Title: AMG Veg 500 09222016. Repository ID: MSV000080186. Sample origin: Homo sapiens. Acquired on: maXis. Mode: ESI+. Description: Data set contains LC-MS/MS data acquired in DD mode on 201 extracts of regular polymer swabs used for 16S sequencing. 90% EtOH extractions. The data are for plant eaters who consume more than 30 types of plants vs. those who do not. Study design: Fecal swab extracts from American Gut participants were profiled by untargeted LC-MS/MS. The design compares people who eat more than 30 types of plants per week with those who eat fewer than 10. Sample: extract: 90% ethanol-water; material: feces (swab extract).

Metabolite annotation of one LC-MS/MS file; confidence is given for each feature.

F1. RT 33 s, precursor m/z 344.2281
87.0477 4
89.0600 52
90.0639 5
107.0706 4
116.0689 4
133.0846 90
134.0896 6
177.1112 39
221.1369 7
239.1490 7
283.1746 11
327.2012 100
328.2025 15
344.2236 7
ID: heptaethylene glycol, OCCOCCOCCOCCOCCOCCOCCO or a close isomer (C14H30O8, [M+NH4]+). Likely class: Organooxygen compounds. Confidence 0.94.
Chance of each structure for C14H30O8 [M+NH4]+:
- 0.46 heptaethylene glycol, OCCOCCOCCOCCOCCOCCOCCO
- 0.54 none of these
Fragment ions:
- 89.0600 = C4H9O2+
- 177.1112 = C8H17O4+
- 239.1490 = C10H23O6+
- 283.1746 = C12H27O7+ (loss of C2H7NO)
- 327.2012 = C14H31O8+ (loss of NH3)
- 344.2236 = precursor

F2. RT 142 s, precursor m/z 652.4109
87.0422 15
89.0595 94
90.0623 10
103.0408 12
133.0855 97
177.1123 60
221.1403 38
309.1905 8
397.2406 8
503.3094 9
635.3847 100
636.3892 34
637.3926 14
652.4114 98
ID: Ion formula C28H62NO15+; adduct and structure open. Confidence 1.00.
Fragment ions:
- 89.0595 = C4H9O2+
- 133.0855 = C6H13O3+
- 177.1123 = C8H17O4+
- 221.1403 = C13H19NO2+•
- 309.1905 = C14H29O7+
- 635.3847 = C28H59O15+ (loss of NH3)
- 652.4114 = precursor

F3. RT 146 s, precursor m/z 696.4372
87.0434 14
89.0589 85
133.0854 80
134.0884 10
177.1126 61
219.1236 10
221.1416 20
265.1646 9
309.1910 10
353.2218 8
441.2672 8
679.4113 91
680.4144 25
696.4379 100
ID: Ion formula C30H66NO16+; adduct and structure open. Confidence 0.99.
Fragment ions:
- 87.0434 = C4H7O2+
- 89.0589 = C4H9O2+
- 133.0854 = C6H13O3+
- 177.1126 = C8H17O4+
- 219.1236 = C10H19O5+
- 221.1416 = C13H19NO2+•
- 265.1646 = C12H25O6+
- 309.1910 = C14H29O7+
- 679.4113 = C30H63O16+ (loss of NH3)
- 696.4379 = precursor

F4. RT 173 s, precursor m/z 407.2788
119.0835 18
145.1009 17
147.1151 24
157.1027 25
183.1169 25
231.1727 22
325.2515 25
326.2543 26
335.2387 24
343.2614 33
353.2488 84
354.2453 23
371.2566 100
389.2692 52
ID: Ion formula C24H39O5+; adduct and structure open. Confidence 1.00.
Chance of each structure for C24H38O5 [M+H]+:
- 0.07 3-alpha-7-beta-12-keto, CC(CCC(=O)O)C1CCC2C3C(O)CC4CC(O)CCC4(C)C3CC(=O)C12C
- 0.06 3alpha,12beta-Dihydroxy-11-oxo-5beta-cholan-24-oic Acid, CC(CCC(=O)O)C1CCC2C3CCC4CC(O)CCC4(C)C3C(=O)C(O)C12C
- 0.87 none of these
Fragment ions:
- 145.1009 = C11H13+
- 183.1169 = C14H15+
- 325.2515 = C23H33O+ (loss of CH6O4)
- 343.2614 = C23H35O2+ (loss of CH2O2 + H2O)
- 353.2488 = C24H33O2+ (loss of 3 H2O)
- 371.2566 = C24H35O3+ (loss of 2 H2O)
- 389.2692 = C24H37O4+ (loss of H2O)

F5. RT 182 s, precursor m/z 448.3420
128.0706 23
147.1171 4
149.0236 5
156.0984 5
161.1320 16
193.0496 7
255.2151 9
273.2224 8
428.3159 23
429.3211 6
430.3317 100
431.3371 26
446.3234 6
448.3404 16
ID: Ion formula C27H46NO4+; adduct and structure open. Confidence 1.00.
Fragment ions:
- 128.0706 = C6H10NO2+
- 147.1171 = C11H15+
- 149.0236 = C8H5O3+
- 161.1320 = C12H17+
- 193.0496 = C10H9O4+
- 273.2224 = C19H29O+
- 430.3317 = C27H44NO3+ (loss of H2O)
- 448.3404 = precursor

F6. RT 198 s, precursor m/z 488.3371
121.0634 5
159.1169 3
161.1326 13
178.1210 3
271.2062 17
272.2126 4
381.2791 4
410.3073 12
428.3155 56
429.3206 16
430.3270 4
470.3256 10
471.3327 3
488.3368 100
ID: C29H46NO5+; most likely C29H45NO5 as [M+H]+. No structure assigned. Likely class: Steroids and steroid derivatives. Confidence 0.95.
Fragment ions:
- 159.1169 = C12H15+
- 161.1326 = C12H17+
- 271.2062 = C19H27O+
- 381.2791 = C26H37O2+
- 428.3155 = C27H42NO3+ (loss of C2H4O2)
- 470.3256 = C29H44NO4+ (loss of H2O)
- 488.3368 = precursor

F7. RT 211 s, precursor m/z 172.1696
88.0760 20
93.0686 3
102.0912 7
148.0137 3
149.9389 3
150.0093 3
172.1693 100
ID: C10H22NO+; most likely C10H21NO as [M+H]+. No structure assigned. Confidence 0.95.
Chance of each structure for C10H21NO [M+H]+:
- 0.13 Decanamide, CCCCCCCCCC(N)=O
- 0.03 N-pentylpentanamide, CCCCCNC(=O)CCCC
- 0.84 none of these
Fragment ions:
- 88.0760 = C4H10NO+ (loss of C6H12)
- 102.0912 = C5H12NO+ (loss of C5H10)
- 172.1693 = precursor

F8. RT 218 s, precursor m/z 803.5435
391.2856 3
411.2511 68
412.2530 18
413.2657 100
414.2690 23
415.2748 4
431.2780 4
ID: Ion formula C48H76NaO8+; adduct and structure open. Likely class: Steroids and steroid derivatives. Confidence 1.00.
Fragment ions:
- 413.2657 = C24H38NaO4+

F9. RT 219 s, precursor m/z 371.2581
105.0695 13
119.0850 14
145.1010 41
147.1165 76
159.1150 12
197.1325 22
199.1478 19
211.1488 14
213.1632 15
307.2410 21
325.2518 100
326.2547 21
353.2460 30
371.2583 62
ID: Ion formula C24H35O3+; adduct and structure open. Likely class: Steroids and steroid derivatives. Confidence 1.00.
Fragment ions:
- 105.0695 = C8H9+
- 119.0850 = C9H11+
- 145.1010 = C11H13+
- 147.1165 = C11H15+
- 197.1325 = C15H17+
- 199.1478 = C15H19+
- 211.1488 = C16H19+
- 213.1632 = C16H21+
- 307.2410 = C23H31+ (loss of CH2O2 + H2O)
- 325.2518 = C23H33O+ (loss of CH2O2)
- 353.2460 = C24H33O2+ (loss of H2O)
- 371.2583 = precursor

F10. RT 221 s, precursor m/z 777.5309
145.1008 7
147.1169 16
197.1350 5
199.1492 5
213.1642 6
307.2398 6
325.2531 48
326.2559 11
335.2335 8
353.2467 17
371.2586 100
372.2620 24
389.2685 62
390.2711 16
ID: Ion formula C48H73O8+; adduct and structure open. Likely class: Steroids and steroid derivatives. Confidence 1.00.
Fragment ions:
- 145.1008 = C11H13+
- 147.1169 = C11H15+
- 213.1642 = C16H21+
- 325.2531 = C23H33O+
- 353.2467 = C24H33O2+
- 371.2586 = C24H35O3+
- 389.2685 = C24H37O4+

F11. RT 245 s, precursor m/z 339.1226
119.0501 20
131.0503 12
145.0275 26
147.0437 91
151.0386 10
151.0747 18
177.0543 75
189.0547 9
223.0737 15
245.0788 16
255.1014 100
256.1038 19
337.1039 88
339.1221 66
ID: [M+H]+ of C20H18O5: Demethoxycurcumin, COc1cc(C=CC(=O)CC(=O)C=Cc2ccc(O)cc2)ccc1O. Likely class: Diarylheptanoids. Confidence 0.93.
Chance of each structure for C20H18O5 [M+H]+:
- 0.93 Demethoxycurcumin, COc1cc(C=CC(=O)CC(=O)C=Cc2ccc(O)cc2)ccc1O
- 0.07 none of these
Fragment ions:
- 145.0275 = C9H5O2+
- 147.0437 = C9H7O2+ coumaroyl acylium
- 151.0386 = C8H7O3+
- 151.0747 = C9H11O2+
- 177.0543 = C10H9O3+ feruloyl acylium
- 189.0547 = C11H9O3+
- 255.1014 = C16H15O3+ (loss of C4H4O2)
- 339.1221 = precursor

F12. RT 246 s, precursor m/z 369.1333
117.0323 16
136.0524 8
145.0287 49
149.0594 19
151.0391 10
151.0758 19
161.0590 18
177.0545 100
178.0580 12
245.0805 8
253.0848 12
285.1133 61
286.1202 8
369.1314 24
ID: Level 2: curcumin | C21H20O6 | [M+H]+ | COc1cc(C=CC(=O)CC(=O)C=Cc2ccc(O)c(OC)c2)ccc1O The isomer COc1cc(C=CC(=O)C=C(O)C=Cc2ccc(O)c(OC)c2)ccc1O fits about as well.
Fragment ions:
- 145.0287 = C9H5O2+
- 149.0594 = C9H9O2+
- 151.0391 = C8H7O3+
- 151.0758 = C9H11O2+
- 161.0590 = C10H9O2+
- 177.0545 = C10H9O3+
- 245.0805 = C14H13O4+
- 253.0848 = C16H13O3+
- 285.1133 = C17H17O4+ (loss of C4H4O2)
- 369.1314 = precursor

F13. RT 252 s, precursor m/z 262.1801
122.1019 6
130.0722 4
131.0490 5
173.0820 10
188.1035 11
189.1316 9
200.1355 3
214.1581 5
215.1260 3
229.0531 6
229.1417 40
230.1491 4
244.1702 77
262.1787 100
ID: Ion formula C16H24NO2+; adduct and structure open. Confidence 0.95.
Fragment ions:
- 131.0490 = C9H7O+
- 214.1581 = C15H20N+ (loss of CH4O2)
- 244.1702 = C16H22NO+ (loss of H2O)
- 262.1787 = precursor

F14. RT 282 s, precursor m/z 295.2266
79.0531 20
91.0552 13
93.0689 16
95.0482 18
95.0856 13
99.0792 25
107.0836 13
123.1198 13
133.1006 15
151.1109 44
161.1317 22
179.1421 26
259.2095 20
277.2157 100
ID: Ion formula C18H31O3+; adduct and structure open. Confidence 1.00.
Fragment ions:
- 93.0689 = C7H9+
- 95.0482 = C6H7O+
- 95.0856 = C7H11+
- 133.1006 = C10H13+
- 151.1109 = C10H15O+
- 161.1317 = C12H17+
- 179.1421 = C12H19O+
- 277.2157 = C18H29O2+ (loss of H2O)

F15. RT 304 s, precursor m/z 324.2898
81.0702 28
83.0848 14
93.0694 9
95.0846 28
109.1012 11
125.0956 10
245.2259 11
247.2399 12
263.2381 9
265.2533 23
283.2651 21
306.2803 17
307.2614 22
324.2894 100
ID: Ion formula C20H38NO2+; adduct and structure open. Confidence 1.00.
Fragment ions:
- 81.0702 = C6H9+
- 83.0848 = C6H11+
- 93.0694 = C7H9+
- 95.0846 = C7H11+
- 109.1012 = C8H13+
- 125.0956 = C8H13O+
- 245.2259 = C18H29+ (loss of C2H9NO2)
- 263.2381 = C18H31O+ (loss of C2H7NO)
- 265.2533 = C18H33O+ (loss of C2H5NO)
- 306.2803 = C20H36NO+ (loss of H2O)
- 307.2614 = C20H35O2+ (loss of NH3)
- 324.2894 = precursor

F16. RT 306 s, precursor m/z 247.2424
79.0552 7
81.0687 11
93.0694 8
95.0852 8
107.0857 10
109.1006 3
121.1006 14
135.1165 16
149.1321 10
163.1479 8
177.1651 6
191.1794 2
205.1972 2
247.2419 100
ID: Ion formula C18H31+; adduct and structure open. Confidence 1.00.
Fragment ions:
- 93.0694 = C7H9+
- 95.0852 = C7H11+
- 107.0857 = C8H11+
- 109.1006 = C8H13+
- 121.1006 = C9H13+
- 135.1165 = C10H15+
- 149.1321 = C11H17+ (loss of C7H14)
- 163.1479 = C12H19+ (loss of C6H12)
- 191.1794 = C14H23+ (loss of C4H8)
- 247.2419 = precursor

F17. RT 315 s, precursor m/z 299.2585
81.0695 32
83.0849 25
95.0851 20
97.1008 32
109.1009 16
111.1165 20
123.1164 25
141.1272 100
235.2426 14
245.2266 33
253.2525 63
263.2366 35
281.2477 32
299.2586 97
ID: Ion formula C18H35O3+; adduct and structure open. Confidence 1.00.
Fragment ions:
- 81.0695 = C6H9+
- 83.0849 = C6H11+
- 95.0851 = C7H11+
- 97.1008 = C7H13+
- 109.1009 = C8H13+
- 111.1165 = C8H15+
- 123.1164 = C9H15+
- 141.1272 = C9H17O+
- 235.2426 = C17H31+ (loss of CH2O2 + H2O)
- 245.2266 = C18H29+ (loss of 3 H2O)
- 253.2525 = C17H33O+ (loss of CH2O2)
- 263.2366 = C18H31O+ (loss of 2 H2O)
- 281.2477 = C18H33O2+ (loss of H2O)
- 299.2586 = precursor

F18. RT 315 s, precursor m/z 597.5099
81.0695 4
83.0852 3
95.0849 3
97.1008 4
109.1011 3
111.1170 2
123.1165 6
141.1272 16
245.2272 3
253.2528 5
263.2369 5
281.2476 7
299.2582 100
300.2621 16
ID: Ion formula C36H69O6+; adduct and structure open. Confidence 1.00.
Fragment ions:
- 97.1008 = C7H13+
- 123.1165 = C9H15+
- 141.1272 = C9H17O+
- 253.2528 = C17H33O+
- 263.2369 = C18H31O+
- 281.2476 = C18H33O2+
- 299.2582 = C18H35O3+

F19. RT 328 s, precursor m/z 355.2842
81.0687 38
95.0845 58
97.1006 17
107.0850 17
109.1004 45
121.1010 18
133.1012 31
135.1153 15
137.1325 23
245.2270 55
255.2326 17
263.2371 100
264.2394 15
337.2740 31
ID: C21H39O4+; most likely C21H38O4 as [M+H]+. No structure assigned. Confidence 0.94.
Fragment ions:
- 95.0845 = C7H11+
- 97.1006 = C7H13+
- 107.0850 = C8H11+
- 109.1004 = C8H13+
- 121.1010 = C9H13+
- 133.1012 = C10H13+
- 137.1325 = C10H17+
- 245.2270 = C18H29+
- 255.2326 = C16H31O2+
- 263.2371 = C18H31O+ (loss of C3H8O3)
- 337.2740 = C21H37O3+ (loss of H2O)

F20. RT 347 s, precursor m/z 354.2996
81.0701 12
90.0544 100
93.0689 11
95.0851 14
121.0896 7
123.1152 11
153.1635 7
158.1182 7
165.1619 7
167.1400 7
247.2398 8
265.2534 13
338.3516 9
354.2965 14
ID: C21H40NO3+; most likely C21H39NO3 as [M+H]+. No structure assigned. Confidence 0.92.
Fragment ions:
- 81.0701 = C6H9+
- 90.0544 = C3H8NO2+
- 93.0689 = C7H9+
- 95.0851 = C7H11+
- 153.1635 = C11H21+
- 158.1182 = C8H16NO2+
- 265.2534 = C18H33O+ (loss of C3H7NO2)
- 354.2965 = precursor

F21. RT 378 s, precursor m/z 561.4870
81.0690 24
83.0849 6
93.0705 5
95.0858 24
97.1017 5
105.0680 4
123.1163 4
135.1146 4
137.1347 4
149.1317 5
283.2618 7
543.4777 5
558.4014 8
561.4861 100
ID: Ion formula C36H65O4+; adduct and structure open. Confidence 0.97.
Fragment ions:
- 81.0690 = C6H9+
- 83.0849 = C6H11+
- 93.0705 = C7H9+
- 95.0858 = C7H11+
- 97.1017 = C7H13+
- 123.1163 = C9H15+
- 149.1317 = C11H17+
- 283.2618 = C18H35O2+
- 543.4777 = C36H63O3+ (loss of H2O)
- 561.4861 = precursor

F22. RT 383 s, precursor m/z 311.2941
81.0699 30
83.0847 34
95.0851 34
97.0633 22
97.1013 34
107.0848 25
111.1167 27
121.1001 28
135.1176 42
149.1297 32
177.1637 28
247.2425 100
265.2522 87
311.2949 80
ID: Ion formula C20H39O2+; adduct and structure open. Confidence 1.00.
Fragment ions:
- 81.0699 = C6H9+
- 83.0847 = C6H11+
- 95.0851 = C7H11+
- 97.1013 = C7H13+
- 107.0848 = C8H11+
- 111.1167 = C8H15+
- 121.1001 = C9H13+
- 135.1176 = C10H15+
- 247.2425 = C18H31+ (loss of C2H8O2)
- 265.2522 = C18H33O+ (loss of C2H6O)
- 311.2949 = precursor

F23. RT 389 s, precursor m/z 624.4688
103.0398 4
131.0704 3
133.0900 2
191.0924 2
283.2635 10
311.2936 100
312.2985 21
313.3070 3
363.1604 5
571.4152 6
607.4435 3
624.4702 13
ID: C32H66NO10+; most likely C32H62O10 as [M+NH4]+. No structure assigned. Confidence 0.96.
Chance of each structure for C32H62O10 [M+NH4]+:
- 0.30 polysorbate 60, CCCCCCCCCCCCCCCCCC(=O)OCCOCC(OCCO)C1OCC(OCCO)C1OCCO
- 0.30 CCCCCCCCCCCCCCCCCC(=O)OCCOCCOCCOCCOCCOCCOCC(=O)O
- 0.40 none of these
Fragment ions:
- 283.2635 = C18H35O2+
- 311.2936 = C20H39O2+
- 624.4702 = precursor

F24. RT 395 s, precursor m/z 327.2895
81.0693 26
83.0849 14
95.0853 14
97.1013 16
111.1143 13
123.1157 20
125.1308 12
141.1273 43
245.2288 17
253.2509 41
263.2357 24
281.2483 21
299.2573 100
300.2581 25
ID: C20H39O3+; most likely C20H38O3 as [M+H]+. No structure assigned. Confidence 0.97.
Chance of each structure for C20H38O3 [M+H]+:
- 0.25 ethyl 10-oxooctadecanoate, CCCCCCCCC(=O)CCCCCCCCC(=O)OCC
- 0.75 none of these
Fragment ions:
- 81.0693 = C6H9+
- 83.0849 = C6H11+
- 95.0853 = C7H11+
- 97.1013 = C7H13+
- 141.1273 = C9H17O+
- 263.2357 = C18H31O+ (loss of C2H8O2)
- 281.2483 = C18H33O2+ (loss of C2H6O)
- 299.2573 = C18H35O3+ (loss of C2H4)

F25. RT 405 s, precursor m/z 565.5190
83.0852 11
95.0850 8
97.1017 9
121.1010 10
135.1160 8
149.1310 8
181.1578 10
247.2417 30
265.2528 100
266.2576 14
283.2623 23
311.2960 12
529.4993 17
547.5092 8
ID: Ion formula C36H69O4+; adduct and structure open. Confidence 1.00.
Fragment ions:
- 83.0852 = C6H11+
- 95.0850 = C7H11+
- 97.1017 = C7H13+
- 121.1010 = C9H13+
- 135.1160 = C10H15+
- 181.1578 = C12H21O+
- 247.2417 = C18H31+
- 265.2528 = C18H33O+
- 283.2623 = C18H35O2+
- 529.4993 = C36H65O2+ (loss of 2 H2O)
- 547.5092 = C36H67O3+ (loss of H2O)

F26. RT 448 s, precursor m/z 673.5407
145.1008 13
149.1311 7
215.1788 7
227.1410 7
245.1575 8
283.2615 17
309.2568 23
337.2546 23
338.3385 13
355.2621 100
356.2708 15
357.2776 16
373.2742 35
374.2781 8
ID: C42H73O6+; most likely C42H72O6 as [M+H]+. No structure assigned. Likely class: Steroids and steroid derivatives. Confidence 0.92.
Chance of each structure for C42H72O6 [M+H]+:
- 0.09 CCCCCCC(O)CCCCCCCCCCC(=O)OC1CCC2(C)C(CCC3C2CC(=O)C2(C)C(C(C)CCC(=O)O)CCC32)C1 (in silico)
- 0.07 CCCCCCCCC=CCCCCCCCC(=O)OC1CCC2(C)C(C1)CC(O)C1C2CC(O)C2(C)C(C(C)CCC(=O)O)CCC12
- 0.84 none of these
Fragment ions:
- 145.1008 = C11H13+
- 215.1788 = C16H23+
- 283.2615 = C18H35O2+
- 309.2568 = C23H33+
- 355.2621 = C24H35O2+
- 356.2708 = C24H36O2+•
- 357.2776 = C24H37O2+
- 373.2742 = C24H37O3+

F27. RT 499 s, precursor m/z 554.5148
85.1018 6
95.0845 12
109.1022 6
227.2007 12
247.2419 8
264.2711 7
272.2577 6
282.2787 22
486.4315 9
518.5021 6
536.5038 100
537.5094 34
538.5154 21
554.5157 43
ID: C34H68NO4+; most likely C34H67NO4 as [M+H]+. No structure assigned. Confidence 0.93.
Fragment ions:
- 85.1018 = C6H13+
- 95.0845 = C7H11+
- 227.2007 = C14H27O2+
- 247.2419 = C18H31+
- 272.2577 = C16H34NO2+
- 282.2787 = C18H36NO+
- 536.5038 = C34H66NO3+ (loss of H2O)
- 554.5157 = precursor

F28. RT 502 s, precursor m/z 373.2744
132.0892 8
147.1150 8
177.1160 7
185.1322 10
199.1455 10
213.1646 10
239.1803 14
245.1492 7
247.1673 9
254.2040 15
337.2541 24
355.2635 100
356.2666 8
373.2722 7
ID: Ion formula C24H37O3+; adduct and structure open. Confidence 1.00.
Fragment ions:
- 185.1322 = C14H17+
- 213.1646 = C16H21+
- 239.1803 = C18H23+
- 355.2635 = C24H35O2+ (loss of H2O)
- 373.2722 = precursor

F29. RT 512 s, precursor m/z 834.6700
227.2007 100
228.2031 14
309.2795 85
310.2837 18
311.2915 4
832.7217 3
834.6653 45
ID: No annotation.

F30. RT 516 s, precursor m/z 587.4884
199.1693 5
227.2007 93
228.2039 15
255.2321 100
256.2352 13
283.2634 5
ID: Tentative composition C34H67O7+. Confidence 0.90.
Fragment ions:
- 199.1693 = C12H23O2+
- 227.2007 = C14H27O2+
- 255.2321 = C16H31O2+
- 283.2634 = C18H35O2+

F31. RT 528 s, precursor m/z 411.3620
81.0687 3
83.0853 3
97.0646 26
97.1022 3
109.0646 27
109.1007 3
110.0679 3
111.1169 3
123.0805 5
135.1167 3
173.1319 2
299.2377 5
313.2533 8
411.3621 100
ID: C29H47O+; most likely C29H46O as [M+H]+. No structure assigned. Confidence 0.95.
Chance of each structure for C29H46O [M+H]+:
- 0.21 Stigmasta-4,22-dien-3-one, CCC(C=CC(C)C1CCC2C3CCC4=CC(=O)CCC4(C)C3CCC12C)C(C)C
- 0.03 C=C(CCC(C)C1CCC2C3CCC4=CC(=O)CCC4(C)C3CCC12C)C(C)CC
- 0.76 none of these
Fragment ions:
- 83.0853 = C6H11+
- 97.0646 = C6H9O+
- 109.0646 = C7H9O+
- 109.1007 = C8H13+
- 111.1169 = C8H15+
- 123.0805 = C8H11O+
- 135.1167 = C10H15+
- 173.1319 = C13H17+
- 299.2377 = C21H31O+
- 313.2533 = C22H33O+ (loss of C7H14)
- 411.3621 = precursor

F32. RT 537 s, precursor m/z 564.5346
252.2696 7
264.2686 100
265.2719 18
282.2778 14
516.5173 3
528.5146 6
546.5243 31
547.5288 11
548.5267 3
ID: Lipid: Cer 18:1;O2/18:1 (C36H69NO3, [M+H]+). Double-bond positions are not determined.
Fragment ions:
- 252.2696 = C17H34N+
- 264.2686 = C18H34N+
- 282.2778 = C18H36NO+
- 528.5146 = C36H66NO+ (loss of 2 H2O)
- 546.5243 = C36H68NO2+ (loss of H2O)

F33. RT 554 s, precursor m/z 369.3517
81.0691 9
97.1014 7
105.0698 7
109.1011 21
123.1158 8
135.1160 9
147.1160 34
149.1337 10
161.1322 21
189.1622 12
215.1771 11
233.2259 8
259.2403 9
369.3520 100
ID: Ion formula C27H45+; adduct and structure open. Confidence 1.00.
Fragment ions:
- 81.0691 = C6H9+
- 97.1014 = C7H13+
- 105.0698 = C8H9+
- 109.1011 = C8H13+
- 123.1158 = C9H15+
- 135.1160 = C10H15+
- 147.1160 = C11H15+
- 161.1322 = C12H17+
- 233.2259 = C17H29+
- 369.3520 = precursor

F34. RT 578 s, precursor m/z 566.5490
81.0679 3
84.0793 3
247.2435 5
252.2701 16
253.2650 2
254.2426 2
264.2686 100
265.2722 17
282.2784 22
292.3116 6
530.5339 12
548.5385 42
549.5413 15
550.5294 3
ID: Lipid: Cer 18:1;O2/18:0 (C36H71NO3, [M+H]+). Double-bond positions are not determined.
Fragment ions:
- 264.2686 = C18H34N+
- 282.2784 = C18H36NO+
- 548.5385 = C36H70NO2+ (loss of H2O)

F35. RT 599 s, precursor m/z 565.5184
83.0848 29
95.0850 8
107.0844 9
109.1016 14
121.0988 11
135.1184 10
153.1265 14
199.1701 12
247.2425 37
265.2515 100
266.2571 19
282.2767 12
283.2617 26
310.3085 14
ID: Ion formula C36H69O4+; adduct and structure open. Likely class: Fatty Acyls. Confidence 1.00.
Fragment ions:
- 83.0848 = C6H11+
- 95.0850 = C7H11+
- 109.1016 = C8H13+
- 153.1265 = C10H17O+
- 247.2425 = C18H31+
- 265.2515 = C18H33O+
- 283.2617 = C18H35O2+
